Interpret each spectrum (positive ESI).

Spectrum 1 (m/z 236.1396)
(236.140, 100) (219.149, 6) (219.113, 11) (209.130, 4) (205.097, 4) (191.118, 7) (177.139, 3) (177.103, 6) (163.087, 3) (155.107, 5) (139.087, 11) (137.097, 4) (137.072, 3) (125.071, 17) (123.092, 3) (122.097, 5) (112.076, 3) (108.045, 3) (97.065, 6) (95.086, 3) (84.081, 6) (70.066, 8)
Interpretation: Composition C12H18N3O2+; not identified further. Retention time: 2.3 min.
Assigned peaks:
  70.066 C4H8N+ loss of C8H10N2O2
  84.081 C5H10N+ loss of C7H8N2O2
  95.086 C7H11+ loss of C5H7N3O2
  97.065 C6H9O+ loss of C6H9N3O
  108.045 C6H6NO+ loss of C6H12N2O
  112.076 C6H10NO+ loss of C6H8N2O
  122.097 C8H12N+ loss of C4H6N2O2
  123.092 C7H11N2+ loss of C5H7NO2
  125.071 C6H9N2O+ loss of C6H9NO
  137.072 C7H9N2O+ loss of C5H9NO
  137.097 C9H13O+ loss of C3H5N3O
  139.087 C7H11N2O+ loss of C5H7NO
  155.107 C9H15O2+ loss of C3H3N3
  163.087 C9H11N2O+ loss of C3H7NO
  177.103 C10H13N2O+ loss of C2H5NO
  177.139 C11H17N2+ loss of CHNO2
  191.118 C11H15N2O+ loss of CH3NO
  205.097 C11H13N2O2+ loss of CH5N
  209.130 C11H17N2O2+ loss of HCN
  219.113 C12H15N2O2+ loss of NH3
  236.140 C12H18N3O2+ (precursor)

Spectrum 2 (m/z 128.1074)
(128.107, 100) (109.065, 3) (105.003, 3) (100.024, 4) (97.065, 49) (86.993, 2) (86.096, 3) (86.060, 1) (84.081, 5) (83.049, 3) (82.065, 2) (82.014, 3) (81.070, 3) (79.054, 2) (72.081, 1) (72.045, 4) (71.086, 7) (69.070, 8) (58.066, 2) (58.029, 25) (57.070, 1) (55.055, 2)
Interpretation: Composition C7H14NO+; not identified further. Retention time: 2.4 min.
Assigned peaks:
  55.055 C4H7+ loss of C3H7NO
  58.029 C2H4NO+ loss of C5H10
  58.066 C3H8N+ loss of C4H6O
  69.070 C5H9+ loss of C2H5NO
  71.086 C5H11+ loss of C2H3NO
  72.045 C3H6NO+ loss of C4H8
  79.054 C6H7+ loss of CH7NO
  81.070 C6H9+ loss of CH5NO
  83.049 C5H7O+ loss of C2H7N
  84.081 C5H10N+ loss of C2H4O
  86.096 C5H12N+ loss of C2H2O
  97.065 C6H9O+ loss of CH5N
  128.107 C7H14NO+ (precursor)

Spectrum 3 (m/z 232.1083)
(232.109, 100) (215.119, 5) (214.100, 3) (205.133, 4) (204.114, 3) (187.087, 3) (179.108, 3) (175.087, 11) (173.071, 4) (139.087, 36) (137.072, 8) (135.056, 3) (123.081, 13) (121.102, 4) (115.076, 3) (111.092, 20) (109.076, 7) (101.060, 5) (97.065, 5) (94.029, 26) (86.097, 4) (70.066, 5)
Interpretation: Ion C12H14N3O2+, likely [M+H]+ of C12H13N3O2; structure open. Retention time: 2.4 min.
Assigned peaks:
  70.066 C4H8N+ loss of C8H6N2O2
  94.029 C5H4NO+ loss of C7H10N2O
  97.065 C6H9O+ loss of C6H5N3O
  101.060 C5H9O2+ loss of C7H5N3
  109.076 C6H9N2+ loss of C6H5NO2
  111.092 C6H11N2+ loss of C6H3NO2
  115.076 C6H11O2+ loss of C6H3N3
  121.102 C9H13+ loss of C3HN3O2
  123.081 C8H11O+ loss of C4H3N3O
  135.056 C7H7N2O+ loss of C5H7NO
  137.072 C7H9N2O+ loss of C5H5NO
  139.087 C7H11N2O+ loss of C5H3NO
  173.071 C10H9N2O+ loss of C2H5NO
  175.087 C10H11N2O+ loss of C2H3NO
  187.087 C11H11N2O+ loss of CH3NO
  204.114 C11H14N3O+ loss of CO
  232.109 C12H14N3O2+ (precursor)

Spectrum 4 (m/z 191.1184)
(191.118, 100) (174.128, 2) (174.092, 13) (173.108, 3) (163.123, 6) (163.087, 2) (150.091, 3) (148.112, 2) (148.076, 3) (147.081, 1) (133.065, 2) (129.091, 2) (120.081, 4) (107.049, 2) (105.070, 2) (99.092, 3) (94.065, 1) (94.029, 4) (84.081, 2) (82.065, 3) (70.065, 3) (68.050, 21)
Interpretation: Composition C11H15N2O+; not identified further. Retention time: 2.5 min.
Assigned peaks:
  68.050 C4H6N+ loss of C7H9NO
  70.065 C4H8N+ loss of C7H7NO
  82.065 C5H8N+ loss of C6H7NO
  84.081 C5H10N+ loss of C6H5NO
  94.029 C5H4NO+ loss of C6H11N
  94.065 C6H8N+ loss of C5H7NO
  99.092 C5H11N2+ loss of C6H4O
  105.070 C8H9+ loss of C3H6N2O
  107.049 C7H7O+ loss of C4H8N2
  120.081 C8H10N+ loss of C3H5NO
  133.065 C9H9O+ loss of C2H6N2
  147.081 C10H11O+ loss of CH4N2
  148.076 C9H10NO+ loss of C2H5N
  148.112 C10H14N+ loss of HNCO
  150.091 C9H12NO+ loss of C2H3N
  163.087 C9H11N2O+ loss of C2H4
  163.123 C10H15N2+ loss of CO
  173.108 C11H13N2+ loss of H2O
  174.092 C11H12NO+ loss of NH3
  191.118 C11H15N2O+ (precursor)

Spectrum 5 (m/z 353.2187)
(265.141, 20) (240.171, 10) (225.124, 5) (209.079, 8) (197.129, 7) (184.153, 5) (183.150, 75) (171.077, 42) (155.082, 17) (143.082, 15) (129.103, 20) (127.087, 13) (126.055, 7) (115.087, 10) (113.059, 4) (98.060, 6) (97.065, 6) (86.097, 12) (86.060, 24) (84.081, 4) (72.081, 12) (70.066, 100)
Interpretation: Ion C17H29N4O4+, likely [M+H]+ of C17H28N4O4; structure open. Class: Carboxylic acids and derivatives. Retention time: 2.5 min.
Assigned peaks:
  70.066 C4H8N+
  72.081 C4H10N+
  84.081 C5H10N+
  86.060 C4H8NO+
  86.097 C5H12N+
  97.065 C6H9O+
  98.060 C5H8NO+
  113.059 C6H9O2+
  115.087 C5H11N2O+
  126.055 C6H8NO2+
  127.087 C6H11N2O+
  129.103 C6H13N2O+
  143.082 C6H11N2O2+
  155.082 C7H11N2O2+ loss of C10H18N2O2
  171.077 C7H11N2O3+ loss of C10H18N2O
  183.150 C10H19N2O+ loss of C7H10N2O3
  197.129 C10H17N2O2+ loss of C7H12N2O2
  225.124 C11H17N2O3+ loss of C6H12N2O
  240.171 C12H22N3O2+ loss of C5H7NO2

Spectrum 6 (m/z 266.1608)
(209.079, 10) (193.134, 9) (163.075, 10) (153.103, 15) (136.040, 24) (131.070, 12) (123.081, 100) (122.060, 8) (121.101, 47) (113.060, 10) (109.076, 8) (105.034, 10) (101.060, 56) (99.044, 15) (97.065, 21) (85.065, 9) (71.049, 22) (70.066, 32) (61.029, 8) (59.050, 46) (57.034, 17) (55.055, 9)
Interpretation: Composition C11H24NO6+; not identified further. Retention time: 2.5 min.
Assigned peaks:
  55.055 C4H7+
  57.034 C3H5O+
  59.050 C3H7O+
  61.029 C2H5O2+
  71.049 C4H7O+ loss of C7H17NO5
  85.065 C5H9O+ loss of C6H15NO5
  97.065 C6H9O+ loss of C5H15NO5
  99.044 C5H7O2+ loss of C6H17NO4
  101.060 C5H9O2+ loss of C6H15NO4
  105.034 C7H5O+ loss of C4H19NO5
  113.060 C6H9O2+ loss of C5H15NO4
  121.101 C9H13+ loss of C2H11NO6
  123.081 C8H11O+ loss of C3H13NO5
  131.070 C6H11O3+ loss of C5H13NO3
  163.075 C10H11O2+ loss of CH13NO4

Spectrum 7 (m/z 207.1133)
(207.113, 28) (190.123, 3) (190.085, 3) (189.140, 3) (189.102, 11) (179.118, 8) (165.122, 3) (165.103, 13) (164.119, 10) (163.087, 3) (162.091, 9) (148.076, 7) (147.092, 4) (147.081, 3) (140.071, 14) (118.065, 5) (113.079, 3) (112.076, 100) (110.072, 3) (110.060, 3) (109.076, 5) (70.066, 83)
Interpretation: Ion C11H15N2O2+, likely [M+H]+ of C11H14N2O2; structure open. Retention time: 2.5 min.
Assigned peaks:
  70.066 C4H8N+ loss of C7H7NO2
  109.076 C6H9N2+ loss of C5H6O2
  112.076 C6H10NO+ loss of C5H5NO
  118.065 C8H8N+ loss of C3H7NO2
  140.071 C7H10NO2+ loss of C4H5N
  147.092 C9H11N2+ loss of C2H4O2
  148.076 C9H10NO+ loss of C2H5NO
  162.091 C10H12NO+ loss of CH3NO
  165.103 C9H13N2O+ loss of C2H2O
  179.118 C10H15N2O+ loss of CO
  189.102 C11H13N2O+ loss of H2O
  207.113 C11H15N2O2+ (precursor)

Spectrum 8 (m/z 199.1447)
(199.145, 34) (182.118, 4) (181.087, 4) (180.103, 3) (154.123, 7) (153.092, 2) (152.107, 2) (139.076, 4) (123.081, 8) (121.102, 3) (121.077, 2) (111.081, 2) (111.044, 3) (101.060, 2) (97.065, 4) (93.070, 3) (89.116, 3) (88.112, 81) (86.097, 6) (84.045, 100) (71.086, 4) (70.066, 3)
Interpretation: Composition C10H19N2O2+; not identified further. Class: Carboxylic acids and derivatives. Retention time: 2.6 min.
Assigned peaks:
  71.086 C5H11+ loss of C5H8N2O2
  84.045 C4H6NO+ loss of C6H13NO
  86.097 C5H12N+ loss of C5H7NO2
  88.112 C5H14N+ loss of C5H5NO2
  123.081 C8H11O+ loss of C2H8N2O
  139.076 C8H11O2+ loss of C2H8N2
  154.123 C9H16NO+ loss of CH3NO
  199.145 C10H19N2O2+ (precursor)

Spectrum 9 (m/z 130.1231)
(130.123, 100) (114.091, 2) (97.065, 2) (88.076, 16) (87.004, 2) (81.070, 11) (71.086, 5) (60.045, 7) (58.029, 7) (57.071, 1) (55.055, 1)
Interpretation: Ion C7H16NO+, likely [M+H]+ of C7H15NO; structure open. Retention time: 2.6 min.
Assigned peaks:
  55.055 C4H7+ loss of C3H9NO
  57.071 C4H9+ loss of C3H7NO
  58.029 C2H4NO+ loss of C5H12
  60.045 C2H6NO+ loss of C5H10
  71.086 C5H11+ loss of C2H5NO
  81.070 C6H9+ loss of CH7NO
  88.076 C4H10NO+ loss of C3H6
  114.091 C6H12NO+ loss of CH4
  130.123 C7H16NO+ (precursor)
Chance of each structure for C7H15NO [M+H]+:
  0.09 N-methylhexanamide, CCCCCC(=O)NC
  0.04 N,4-dimethylpentanamide, CNC(=O)CCC(C)C (in silico)
  0.87 other

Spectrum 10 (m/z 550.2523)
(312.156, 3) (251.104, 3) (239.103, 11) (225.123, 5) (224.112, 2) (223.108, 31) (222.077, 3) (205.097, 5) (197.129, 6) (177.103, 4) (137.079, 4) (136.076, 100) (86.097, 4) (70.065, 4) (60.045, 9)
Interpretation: Ion C25H36N5O9+, likely [M+H]+ of C25H35N5O9; structure open. Class: Polypeptides. Retention time: 2.6 min.
Assigned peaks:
  60.045 C2H6NO+
  70.065 C4H8N+
  86.097 C5H12N+
  136.076 C8H10NO+
  177.103 C10H13N2O+
  197.129 C10H17N2O2+
  205.097 C11H13N2O2+
  223.108 C11H15N2O3+
  225.123 C11H17N2O3+
  239.103 C11H15N2O4+
Chance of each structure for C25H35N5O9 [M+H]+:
  0.12 CC(C)CC(NC(=O)C1CCC(=O)N1)C(=O)NC(CO)C(=O)NC(Cc1ccc(O)cc1)C(=O)NCC(=O)O (in silico)
  0.04 CCC(C)C(NC(=O)C1CCC(=O)N1)C(=O)NC(CO)C(=O)NC(Cc1ccc(O)cc1)C(=O)NCC(=O)O (in silico)
  0.84 other

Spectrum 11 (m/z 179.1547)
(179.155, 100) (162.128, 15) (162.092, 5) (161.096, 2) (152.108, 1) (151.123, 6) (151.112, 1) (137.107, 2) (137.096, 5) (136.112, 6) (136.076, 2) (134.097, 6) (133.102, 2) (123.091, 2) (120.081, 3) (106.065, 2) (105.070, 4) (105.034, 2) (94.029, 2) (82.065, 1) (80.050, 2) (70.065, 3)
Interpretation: Ion C11H19N2+, likely [M+H]+ of C11H18N2; structure open. Retention time: 2.6 min.
Assigned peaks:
  70.065 C4H8N+ loss of C7H11N
  80.050 C5H6N+ loss of C6H13N
  82.065 C5H8N+ loss of C6H11N
  105.070 C8H9+ loss of C3H10N2
  106.065 C7H8N+ loss of C4H11N
  120.081 C8H10N+ loss of C3H9N
  123.091 C7H11N2+ loss of C4H8
  133.102 C10H13+ loss of CH6N2
  134.097 C9H12N+ loss of C2H7N
  136.112 C9H14N+ loss of C2H5N
  137.107 C8H13N2+ loss of C3H6
  151.123 C9H15N2+ loss of C2H4
  162.128 C11H16N+ loss of NH3
  179.155 C11H19N2+ (precursor)

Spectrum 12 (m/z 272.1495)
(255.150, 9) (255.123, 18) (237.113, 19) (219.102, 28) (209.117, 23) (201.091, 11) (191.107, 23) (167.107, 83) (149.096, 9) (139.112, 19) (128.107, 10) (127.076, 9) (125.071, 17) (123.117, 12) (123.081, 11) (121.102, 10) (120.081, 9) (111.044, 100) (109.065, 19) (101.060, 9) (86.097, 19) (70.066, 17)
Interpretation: Composition C13H22NO5+; not identified further. Retention time: 2.6 min.
Assigned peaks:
  101.060 C5H9O2+ loss of C8H13NO3
  109.065 C7H9O+ loss of C6H13NO4
  111.044 C6H7O2+ loss of C7H15NO3
  121.102 C9H13+ loss of C4H9NO5
  123.081 C8H11O+ loss of C5H11NO4
  123.117 C9H15+ loss of C4H7NO5
  127.076 C7H11O2+ loss of C6H11NO3
  139.112 C9H15O+ loss of C4H7NO4
  149.096 C10H13O+ loss of C3H9NO4
  167.107 C10H15O2+ loss of C3H7NO3
  191.107 C12H15O2+ loss of CH7NO3
  201.091 C13H13O2+ loss of H9NO3
  209.117 C12H17O3+ loss of CH5NO2
  219.102 C13H15O3+ loss of 2 H2O + NH3
  237.113 C13H17O4+ loss of H2O + NH3
  255.123 C13H19O5+ loss of NH3

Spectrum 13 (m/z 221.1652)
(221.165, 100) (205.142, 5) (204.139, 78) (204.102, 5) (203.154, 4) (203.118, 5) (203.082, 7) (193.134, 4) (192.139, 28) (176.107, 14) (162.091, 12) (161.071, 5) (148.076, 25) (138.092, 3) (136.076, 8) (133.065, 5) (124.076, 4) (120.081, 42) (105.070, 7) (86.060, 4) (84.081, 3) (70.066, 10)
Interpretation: Ion C13H21N2O+, likely [M+H]+ of C13H20N2O; structure open. Retention time: 2.6 min.
Assigned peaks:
  70.066 C4H8N+ loss of C9H13NO
  84.081 C5H10N+ loss of C8H11NO
  86.060 C4H8NO+ loss of C9H13N
  105.070 C8H9+ loss of C5H12N2O
  120.081 C8H10N+ loss of C5H11NO
  124.076 C7H10NO+ loss of C6H11N
  133.065 C9H9O+ loss of C4H12N2
  136.076 C8H10NO+ loss of C5H11N
  138.092 C8H12NO+ loss of C5H9N
  148.076 C9H10NO+ loss of C4H11N
  162.091 C10H12NO+ loss of C3H9N
  176.107 C11H14NO+ loss of C2H7N
  192.139 C12H18NO+ loss of CH3N
  193.134 C11H17N2O+ loss of C2H4
  203.154 C13H19N2+ loss of H2O
  204.139 C13H18NO+ loss of NH3
  221.165 C13H21N2O+ (precursor)

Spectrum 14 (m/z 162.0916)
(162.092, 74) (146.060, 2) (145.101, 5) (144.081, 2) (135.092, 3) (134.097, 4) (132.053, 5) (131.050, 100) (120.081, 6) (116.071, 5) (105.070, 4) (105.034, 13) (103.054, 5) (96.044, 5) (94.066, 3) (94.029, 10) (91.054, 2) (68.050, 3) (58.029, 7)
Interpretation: Composition C10H12NO+; not identified further. Retention time: 2.7 min.
Assigned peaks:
  58.029 C2H4NO+ loss of C8H8
  94.029 C5H4NO+ loss of C5H8
  96.044 C5H6NO+ loss of C5H6
  103.054 C8H7+ loss of C2H5NO
  105.034 C7H5O+ loss of C3H7N
  105.070 C8H9+ loss of C2H3NO
  120.081 C8H10N+ loss of C2H2O
  131.050 C9H7O+ loss of CH5N
  134.097 C9H12N+ loss of CO
  162.092 C10H12NO+ (precursor)

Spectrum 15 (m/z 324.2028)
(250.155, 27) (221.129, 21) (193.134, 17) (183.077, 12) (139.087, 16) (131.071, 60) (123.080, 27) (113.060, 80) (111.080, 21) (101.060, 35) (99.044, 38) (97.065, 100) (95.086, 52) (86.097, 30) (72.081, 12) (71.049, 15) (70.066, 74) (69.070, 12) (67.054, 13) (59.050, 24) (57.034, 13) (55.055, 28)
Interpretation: Composition C14H30NO7+; not identified further. Retention time: 2.7 min.
Assigned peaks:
  55.055 C4H7+
  57.034 C3H5O+
  59.050 C3H7O+
  67.054 C5H7+
  69.070 C5H9+
  71.049 C4H7O+
  95.086 C7H11+
  97.065 C6H9O+
  99.044 C5H7O2+
  101.060 C5H9O2+
  111.080 C7H11O+
  113.060 C6H9O2+
  123.080 C8H11O+
  131.071 C6H11O3+ loss of C8H19NO4

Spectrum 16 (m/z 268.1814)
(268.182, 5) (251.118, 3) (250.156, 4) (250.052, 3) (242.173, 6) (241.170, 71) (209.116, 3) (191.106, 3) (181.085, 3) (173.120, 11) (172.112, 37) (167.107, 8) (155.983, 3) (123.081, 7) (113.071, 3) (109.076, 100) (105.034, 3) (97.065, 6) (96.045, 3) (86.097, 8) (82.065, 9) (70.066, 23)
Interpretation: Composition C17H22N3+; not identified further. Retention time: 2.7 min.
Assigned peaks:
  70.066 C4H8N+ loss of C13H14N2
  82.065 C5H8N+ loss of C12H14N2
  86.097 C5H12N+ loss of C12H10N2
  109.076 C6H9N2+ loss of C11H13N
  172.112 C12H14N+ loss of C5H8N2
  173.120 C12H15N+•
  241.170 C16H21N2+ loss of HCN
  268.182 C17H22N3+ (precursor)

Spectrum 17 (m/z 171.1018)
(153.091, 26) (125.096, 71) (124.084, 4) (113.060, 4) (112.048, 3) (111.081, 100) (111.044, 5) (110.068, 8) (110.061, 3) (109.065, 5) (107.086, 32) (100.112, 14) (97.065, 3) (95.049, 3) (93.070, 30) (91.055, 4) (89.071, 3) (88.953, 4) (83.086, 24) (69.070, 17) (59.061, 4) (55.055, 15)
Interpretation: Ion C9H15O3+, likely [M+H]+ of C9H14O3; structure open. Retention time: 2.7 min.
Assigned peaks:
  55.055 C4H7+ loss of C5H8O3
  69.070 C5H9+ loss of C4H6O3
  83.086 C6H11+ loss of C3H4O3
  93.070 C7H9+ loss of C2H6O3
  107.086 C8H11+ loss of CH2O2 + H2O
  109.065 C7H9O+ loss of C2H6O2
  111.044 C6H7O2+ loss of C3H8O
  111.081 C7H11O+ loss of C2H4O2
  113.060 C6H9O2+ loss of C3H6O
  125.096 C8H13O+ loss of CH2O2
  153.091 C9H13O2+ loss of H2O

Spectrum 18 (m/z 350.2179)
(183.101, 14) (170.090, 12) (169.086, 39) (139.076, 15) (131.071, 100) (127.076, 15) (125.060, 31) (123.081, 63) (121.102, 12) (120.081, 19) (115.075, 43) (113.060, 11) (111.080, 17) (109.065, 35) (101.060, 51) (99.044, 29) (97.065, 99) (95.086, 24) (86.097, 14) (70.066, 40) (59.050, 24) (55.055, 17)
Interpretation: Composition C16H32NO7+; not identified further. Retention time: 2.7 min.
Assigned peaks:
  55.055 C4H7+
  59.050 C3H7O+
  95.086 C7H11+
  97.065 C6H9O+
  99.044 C5H7O2+
  101.060 C5H9O2+
  109.065 C7H9O+
  111.080 C7H11O+
  113.060 C6H9O2+
  115.075 C6H11O2+
  121.102 C9H13+
  123.081 C8H11O+
  125.060 C7H9O2+
  127.076 C7H11O2+
  131.071 C6H11O3+
  139.076 C8H11O2+
  169.086 C9H13O3+ loss of C7H19NO4
  183.101 C10H15O3+ loss of C6H17NO4

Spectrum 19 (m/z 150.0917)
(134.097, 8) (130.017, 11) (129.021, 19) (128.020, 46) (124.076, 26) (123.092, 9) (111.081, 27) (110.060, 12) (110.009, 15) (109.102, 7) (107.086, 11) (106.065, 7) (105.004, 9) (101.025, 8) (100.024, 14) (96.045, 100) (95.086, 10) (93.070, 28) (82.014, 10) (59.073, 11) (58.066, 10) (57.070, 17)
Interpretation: Composition C9H12NO+; not identified further. Retention time: 2.8 min.
Assigned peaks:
  57.070 C4H9+ loss of C5H3NO
  58.066 C3H8N+ loss of C6H4O
  93.070 C7H9+ loss of C2H3NO
  95.086 C7H11+ loss of C2HNO
  96.045 C5H6NO+ loss of C4H6
  106.065 C7H8N+ loss of C2H4O
  107.086 C8H11+ loss of HNCO
  110.060 C6H8NO+ loss of C3H4
  111.081 C7H11O+ loss of C2HN
  124.076 C7H10NO+ loss of C2H2

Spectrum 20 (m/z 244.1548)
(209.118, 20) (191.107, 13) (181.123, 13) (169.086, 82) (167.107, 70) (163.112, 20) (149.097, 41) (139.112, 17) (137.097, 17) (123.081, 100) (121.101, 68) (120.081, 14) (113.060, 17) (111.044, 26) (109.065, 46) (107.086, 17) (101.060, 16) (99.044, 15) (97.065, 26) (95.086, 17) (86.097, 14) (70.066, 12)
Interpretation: Composition C12H22NO4+; not identified further. Retention time: 2.8 min.
Assigned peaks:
  95.086 C7H11+ loss of C5H11NO4
  97.065 C6H9O+ loss of C6H13NO3
  99.044 C5H7O2+ loss of C7H15NO2
  101.060 C5H9O2+ loss of C7H13NO2
  107.086 C8H11+ loss of C4H11NO4
  109.065 C7H9O+ loss of C5H13NO3
  111.044 C6H7O2+ loss of C6H15NO2
  113.060 C6H9O2+ loss of C6H13NO2
  121.101 C9H13+ loss of C3H9NO4
  123.081 C8H11O+ loss of C4H11NO3
  137.097 C9H13O+ loss of C3H9NO3
  139.112 C9H15O+ loss of C3H7NO3
  149.097 C10H13O+ loss of C2H9NO3
  163.112 C11H15O+ loss of CH7NO3
  167.107 C10H15O2+ loss of C2H7NO2
  169.086 C9H13O3+ loss of C3H9NO
  181.123 C11H17O2+ loss of CH5NO2
  191.107 C12H15O2+ loss of 2 H2O + NH3
  209.118 C12H17O3+ loss of H2O + NH3

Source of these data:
Species: Homo sapiens
Acquired on: Q Exactive
This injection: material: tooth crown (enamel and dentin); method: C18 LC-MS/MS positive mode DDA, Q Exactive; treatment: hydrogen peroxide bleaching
Dataset: phase 3 300 human teeth samples
